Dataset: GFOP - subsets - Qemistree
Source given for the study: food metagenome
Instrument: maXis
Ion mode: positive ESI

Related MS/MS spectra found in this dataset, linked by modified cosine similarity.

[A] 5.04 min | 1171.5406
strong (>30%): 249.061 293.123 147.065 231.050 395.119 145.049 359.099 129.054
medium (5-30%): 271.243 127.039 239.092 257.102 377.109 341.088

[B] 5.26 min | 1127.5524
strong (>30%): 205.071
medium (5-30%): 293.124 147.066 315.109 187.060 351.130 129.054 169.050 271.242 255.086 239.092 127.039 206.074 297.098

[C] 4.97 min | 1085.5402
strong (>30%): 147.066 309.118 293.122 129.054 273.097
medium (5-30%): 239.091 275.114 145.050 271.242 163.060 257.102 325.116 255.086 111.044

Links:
C to A: +86.000, +C3H2O3
C to B: +42.012, +C2H2O

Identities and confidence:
C: Main product ions: 309.118 C12H21O9+, 293.122 C12H21O8+, 273.097 C12H17O7+, 239.091 C12H15O5+, 147.066 C6H11O4+, 129.054 C6H9O3+. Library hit: Capsianoside ii; C50H84O25; [M+H]+; C=CC(C)(CCC=C(C)CCC=C(C)CCC=C(C)COC1OC(C)C(O)C(OC2OC(COC3OC(C)C(O)C(O)C3O)C(O)C(O)C2O)C1O)OC1OC(CO)C(O)C(O)C1OC1OC(CO)C(O)C(O)C1O. A positional isomer or stereoisomer could give the same spectrum.
A: Composition C53H87O28+; not identified further.
B: Fragments: 351.130 C14H23O10+, 315.109 C14H19O8+, 293.124 C12H21O8+, 205.071 C8H13O6+, 187.060 C8H11O5+, 147.066 C6H11O4+. Level 3: related to the [M+H]+ ion of Capsianoside ii, C=CC(C)(CCC=C(C)CCC=C(C)CCC=C(C)COC1OC(C)C(O)C(OC2OC(COC3OC(C)C(O)C(O)C3O)C(O)C(O)C2O)C1O)OC1OC(CO)C(O)C(O)C1OC1OC(CO)C(O)C(O)C1O, with +C2H2O (+42.0106 Da). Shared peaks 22, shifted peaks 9. So [M+H]+ of C52H86O26. The link is tentative.
